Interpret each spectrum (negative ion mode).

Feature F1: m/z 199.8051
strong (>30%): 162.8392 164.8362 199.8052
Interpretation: Unknown. Elutes at 395 s. CE 57.

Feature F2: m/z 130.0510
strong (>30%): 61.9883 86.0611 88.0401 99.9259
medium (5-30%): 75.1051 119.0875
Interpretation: Ion formula C5H8NO3-; adduct and structure open. Elutes at 321 s. CE 57.
Fragment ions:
  86.0611: C4H8NO-
  88.0401: C3H6NO2-

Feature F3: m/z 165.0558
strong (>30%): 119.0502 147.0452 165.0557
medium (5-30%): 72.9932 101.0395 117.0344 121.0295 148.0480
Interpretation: Ion formula C9H9O3-; adduct and structure open. Elutes at 113 s. CE 57.
Fragment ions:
  72.9932: C2HO3-
  101.0395: C8H5-
  117.0344: C8H5O-
  119.0502: C8H7O-
  121.0295: C7H5O2-
  147.0452: C9H7O2-
  165.0557: C9H9O3- precursor

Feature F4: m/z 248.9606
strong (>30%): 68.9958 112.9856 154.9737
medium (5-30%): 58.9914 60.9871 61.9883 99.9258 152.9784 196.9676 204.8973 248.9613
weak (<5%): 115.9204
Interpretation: Ion formula C4F6NaO4-; adduct and structure open. Another ion of the same compound would help confirm this. Elutes at 79 s. CE 57.
Fragment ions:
  68.9958: CF3-
  112.9856: C2F3O2-
  154.9737: C2F4NaO2-
  248.9613: C4F6NaO4- precursor

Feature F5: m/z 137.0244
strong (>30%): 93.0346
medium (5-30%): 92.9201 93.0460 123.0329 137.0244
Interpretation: Ion formula C7H5O3-; adduct and structure open. Elutes at 91 s. CE 57.
Fragment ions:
  93.0346: C6H5O-
  137.0244: C7H5O3- precursor

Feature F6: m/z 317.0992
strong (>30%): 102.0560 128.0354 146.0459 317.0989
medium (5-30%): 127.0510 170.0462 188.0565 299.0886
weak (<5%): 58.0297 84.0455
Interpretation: Likely formula C12H18N2O8 ([M-H]-, ion C12H17N2O8-). Class: Carboxylic acids and derivatives. Elutes at 505 s. CE 57.
Structure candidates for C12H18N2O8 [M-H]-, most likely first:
  CC(=O)NC(CCC(=O)NC(CCC(=O)O)C(=O)O)C(=O)O (in silico), p=0.14
  CC(=O)NC(CCC(=O)O)C(=O)NC(CCC(=O)O)C(=O)O, p=0.09
  other, p=0.77
Fragment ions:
  58.0297: C2H4NO-
  84.0455: C4H6NO-
  102.0560: C4H8NO2-
  127.0510: C5H7N2O2-
  128.0354: C5H6NO3-
  146.0459: C5H8NO4-
  170.0462: C7H8NO4-
  188.0565: C7H10NO5-
  299.0886: C12H15N2O7-
  317.0989: C12H17N2O8- precursor

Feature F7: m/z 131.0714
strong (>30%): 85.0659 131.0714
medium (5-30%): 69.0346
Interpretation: Ion formula C6H11O3-; adduct and structure open. Class: Fatty Acyls. Elutes at 100 s. CE 57.
Fragment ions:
  69.0346: C4H5O-
  85.0659: C5H9O-
  131.0714: C6H11O3- precursor

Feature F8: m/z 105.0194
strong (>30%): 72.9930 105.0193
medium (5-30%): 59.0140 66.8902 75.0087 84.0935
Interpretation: Ion formula C3H5O4-; adduct and structure open. Elutes at 491 s. CE 57.
Fragment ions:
  59.0140: C2H3O2-
  72.9930: C2HO3-
  75.0087: C2H3O3-
  105.0193: C3H5O4- precursor

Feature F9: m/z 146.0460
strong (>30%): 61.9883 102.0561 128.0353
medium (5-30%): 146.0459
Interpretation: Ion formula C5H8NO4-; adduct and structure open. Class: Carboxylic acids and derivatives. Elutes at 521 s. CE 57.
Fragment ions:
  102.0561: C4H8NO2-
  128.0353: C5H6NO3-
  146.0459: C5H8NO4- precursor

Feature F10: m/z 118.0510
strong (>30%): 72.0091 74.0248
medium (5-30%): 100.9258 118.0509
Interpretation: Ion formula C4H8NO3-; adduct and structure open. Class: Carboxylic acids and derivatives. Elutes at 491 s. CE 57.
Fragment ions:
  72.0091: C2H2NO2-
  74.0248: C2H4NO2-
  118.0509: C4H8NO3- precursor

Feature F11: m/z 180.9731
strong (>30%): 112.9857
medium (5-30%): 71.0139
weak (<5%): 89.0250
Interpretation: Likely formula C2HF3O2 ([M-H+HCOONa]-, ion C3HF3NaO4-). Class: Carboxylic acids and derivatives. Another ion of the same compound would help confirm this. Elutes at 462 s. CE 57.
Fragment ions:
  112.9857: C2F3O2-

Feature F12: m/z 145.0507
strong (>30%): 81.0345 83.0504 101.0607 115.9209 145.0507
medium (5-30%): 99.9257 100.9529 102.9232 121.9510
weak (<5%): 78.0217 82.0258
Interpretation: Ion formula C6H9O4-; adduct and structure open. Class: Fatty Acyls. Elutes at 121 s. CE 57.
Fragment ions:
  81.0345: C5H5O-
  83.0504: C5H7O-
  101.0607: C5H9O2-
  145.0507: C6H9O4- precursor

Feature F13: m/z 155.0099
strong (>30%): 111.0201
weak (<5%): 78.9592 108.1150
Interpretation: Likely formula C5H4N2O4 ([M-H]-, ion C5H3N2O4-). Elutes at 439 s. CE 57.
Structure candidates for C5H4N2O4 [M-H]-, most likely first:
  Orotic acid, O=C(O)c1cc(O)nc(O)n1, p=0.33
  other, p=0.67
Fragment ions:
  111.0201: C4H3N2O2-

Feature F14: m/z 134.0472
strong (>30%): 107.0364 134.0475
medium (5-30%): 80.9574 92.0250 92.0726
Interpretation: Ion formula C5H4N5-; adduct and structure open. Elutes at 291 s. CE 57.
Fragment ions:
  92.0250: C4H2N3-
  107.0364: C4H3N4-
  134.0475: C5H4N5- precursor

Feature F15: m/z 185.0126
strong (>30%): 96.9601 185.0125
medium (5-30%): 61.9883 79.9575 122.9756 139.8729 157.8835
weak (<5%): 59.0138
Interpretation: Likely formula C4H10O6S ([M-H]-, ion C4H9O6S-). Class: Organic sulfuric acids and derivatives. Elutes at 238 s. CE 57.
Structure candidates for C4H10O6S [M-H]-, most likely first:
  2-(2-hydroxyethoxy)ethyl hydrogen sulfate, O=S(=O)(O)OCCOCCO (in silico), p=0.20
  other, p=0.80
Fragment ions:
  59.0138: C2H3O2-
  96.9601: HO4S-
  122.9756: C2H3O4S-
  185.0125: C4H9O6S- precursor

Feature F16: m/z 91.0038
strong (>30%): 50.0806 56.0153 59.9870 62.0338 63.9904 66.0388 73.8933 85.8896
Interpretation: Unassigned. Elutes at 112 s. CE 57.

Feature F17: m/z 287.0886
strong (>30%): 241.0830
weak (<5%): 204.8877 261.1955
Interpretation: Ion formula C11H15N2O7-; adduct and structure open. Elutes at 156 s. CE 57.
Fragment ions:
  241.0830: C10H13N2O5-

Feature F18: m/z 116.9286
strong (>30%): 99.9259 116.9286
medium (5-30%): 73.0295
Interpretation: Not annotated. Elutes at 404 s. CE 57.

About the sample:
Species named by the depositors: Eggerthella lenta
MS platform: Thermo Q Exactive HF hybrid Orbitrap
Sample: arg group: R; sample: R_2243_TP4i_1; time: 56; strain: 2243; time point: TP4
Study: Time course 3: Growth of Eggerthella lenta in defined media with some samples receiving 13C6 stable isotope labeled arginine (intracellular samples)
